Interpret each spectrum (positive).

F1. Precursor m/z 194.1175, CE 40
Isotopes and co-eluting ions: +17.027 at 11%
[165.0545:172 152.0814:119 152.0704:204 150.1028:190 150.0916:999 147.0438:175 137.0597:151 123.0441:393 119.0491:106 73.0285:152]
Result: The ion is C11H16NO2+. Eluted at 463 s.
Annotated peaks: 152.0704 C8H10NO2+; 150.0916 C9H12NO+; 137.0597 C8H9O2+; 123.0441 C7H7O2+; 119.0491 C8H7O+; 73.0285 C3H5O2+

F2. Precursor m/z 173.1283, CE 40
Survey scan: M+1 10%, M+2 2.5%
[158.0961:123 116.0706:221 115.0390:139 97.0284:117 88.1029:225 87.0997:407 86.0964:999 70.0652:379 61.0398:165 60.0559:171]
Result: The ion is C8H17N2O2+. Eluted at 448 s.
Annotated peaks: 116.0706 C5H10NO2+; 86.0964 C5H12N+; 70.0652 C4H8N+

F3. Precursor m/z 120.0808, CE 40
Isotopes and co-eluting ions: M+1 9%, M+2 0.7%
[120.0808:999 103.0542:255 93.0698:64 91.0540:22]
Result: The ion is C8H10N+. May be an in-source fragment. Eluted at 440 s.
Annotated peaks: 120.0808 precursor; 103.0542 C8H7+; 93.0698 C7H9+; 91.0540 C7H7+

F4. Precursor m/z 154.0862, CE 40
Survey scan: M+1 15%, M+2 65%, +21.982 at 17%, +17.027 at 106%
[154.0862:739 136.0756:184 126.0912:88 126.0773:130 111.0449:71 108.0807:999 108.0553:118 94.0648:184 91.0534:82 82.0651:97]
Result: The ion is C8H12NO2+. Eluted at 413 s.
Annotated peaks: 154.0862 precursor; 136.0756 C8H10NO+; 126.0912 C7H12NO+; 111.0449 C6H7O2+; 108.0807 C7H10N+; 94.0648 C6H8N+; 91.0534 C7H7+; 82.0651 C5H8N+

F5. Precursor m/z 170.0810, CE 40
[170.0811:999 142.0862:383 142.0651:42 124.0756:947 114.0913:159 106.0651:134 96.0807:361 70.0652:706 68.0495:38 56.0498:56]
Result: The ion is C8H12NO3+. Eluted at 450 s.
Annotated peaks: 170.0811 precursor; 142.0862 C7H12NO2+; 124.0756 C7H10NO+; 114.0913 C6H12NO+; 106.0651 C7H8N+; 96.0807 C6H10N+; 70.0652 C4H8N+; 68.0495 C4H6N+; 56.0498 C3H6N+
Structure candidates for C8H11NO3 [M+H]+, most likely first: 0.13 CC1OC(=O)C2CCCN2C1=O; 0.87 not listed

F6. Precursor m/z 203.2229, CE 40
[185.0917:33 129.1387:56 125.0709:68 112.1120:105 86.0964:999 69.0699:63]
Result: C10H27N4+; most likely C10H26N4 as [M+H]+. No structure assigned. Class: Organonitrogen compounds. Eluted at 426 s.
Annotated peaks: 129.1387 C7H17N2+; 86.0964 C5H12N+; 69.0699 C5H9+
Structure candidates for C10H26N4 [M+H]+, most likely first: 0.17 Spermine, NCCCNCCCCNCCCN; 0.83 not listed

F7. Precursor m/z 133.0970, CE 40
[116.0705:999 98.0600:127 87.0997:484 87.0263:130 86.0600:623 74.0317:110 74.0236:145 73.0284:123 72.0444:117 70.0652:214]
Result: The ion is C5H13N2O2+. This ion alone may not settle the call. Eluted at 423 s.
Annotated peaks: 116.0705 C5H10NO2+; 98.0600 C5H8NO+; 86.0600 C4H8NO+; 74.0236 C2H4NO2+; 73.0284 C3H5O2+; 72.0444 C3H6NO+; 70.0652 C4H8N+

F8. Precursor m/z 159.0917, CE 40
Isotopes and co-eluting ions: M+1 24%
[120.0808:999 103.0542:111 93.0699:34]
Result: The ion is C10H11N2+. Eluted at 436 s.
Annotated peaks: 120.0808 C8H10N+; 103.0542 C8H7+
Structure candidates for C10H10N2 [M+H]+, most likely first: 0.14 6-methyl-1H-1,4-benzodiazepine, Cc1cccc2c1C=NC=CN2; 0.09 9-methyl-3H-pyrido[3,4-b]azepine, Cc1nccc2c1N=CCC=C2; 0.08 2-phenyl-2,3-dihydropyrazine, C1=NCC(c2ccccc2)N=C1; 0.69 not listed

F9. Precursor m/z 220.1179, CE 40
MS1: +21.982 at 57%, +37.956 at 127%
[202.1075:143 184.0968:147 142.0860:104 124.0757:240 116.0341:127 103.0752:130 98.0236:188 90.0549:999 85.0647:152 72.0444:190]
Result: Neutral formula C9H17NO5 ([M+H]+); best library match pantothenic acid, SMILES CC(C)(CO)C(O)C(=O)NCCC(=O)O. Class: Organic oxygen compounds / Organooxygen compounds. Eluted at 446 s.
Annotated peaks: 202.1075 C9H16NO4+; 184.0968 C9H14NO3+; 142.0860 C7H12NO2+; 124.0757 C7H10NO+; 116.0341 C4H6NO3+; 103.0752 C5H11O2+; 98.0236 C4H4NO2+; 90.0549 C3H8NO2+; 85.0647 C5H9O+; 72.0444 C3H6NO+

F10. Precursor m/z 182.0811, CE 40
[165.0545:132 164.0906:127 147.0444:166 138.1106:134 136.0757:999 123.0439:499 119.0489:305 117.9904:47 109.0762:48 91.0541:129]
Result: Neutral formula C9H11NO3 ([M+H]+); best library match Tyrosine, SMILES NC(Cc1ccc(O)cc1)C(=O)O. Stereochemistry is not determined. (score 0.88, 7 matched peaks). Eluted at 424 s.
Annotated peaks: 165.0545 C9H9O3+; 147.0444 C9H7O2+; 136.0757 C8H10NO+; 123.0439 C7H7O2+; 119.0489 C8H7O+; 91.0541 C7H7+

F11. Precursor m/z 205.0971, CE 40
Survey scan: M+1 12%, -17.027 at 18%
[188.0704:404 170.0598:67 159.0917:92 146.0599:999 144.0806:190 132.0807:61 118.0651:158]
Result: Level 2: Tryptophan | C11H12N2O2 | [M+H]+ | C(c1c[nH]c2ccccc12)C(N)C(=O)O. (Organoheterocyclic compounds / Indoles and derivatives). Eluted at 434 s.
Annotated peaks: 188.0704 C11H10NO2+; 170.0598 C11H8NO+; 159.0917 C10H11N2+ tryptophan immonium; 146.0599 C9H8NO+; 144.0806 C10H10N+; 132.0807 C9H10N+; 118.0651 C8H8N+

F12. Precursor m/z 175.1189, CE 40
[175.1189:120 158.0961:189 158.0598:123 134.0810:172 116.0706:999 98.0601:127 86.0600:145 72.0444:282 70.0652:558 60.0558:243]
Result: C6H14N4O2, [M+H]+: Arginine or an isomer (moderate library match). OC(=O)C(N)CCCNC(=N)N. Belongs to Carboxylic acids and derivatives. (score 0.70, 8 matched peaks). Eluted at 434 s.
Annotated peaks: 175.1189 precursor; 116.0706 C5H10NO2+; 98.0601 C5H8NO+; 70.0652 C4H8N+

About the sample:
Study organism: Homo sapiens
MS platform: Thermo Q Exactive Plus Orbitrap
Run details: material: Brain; chromatography: HILIC; Water''s Xbridge amide (100 x 3mm, 3.5 um)
Title: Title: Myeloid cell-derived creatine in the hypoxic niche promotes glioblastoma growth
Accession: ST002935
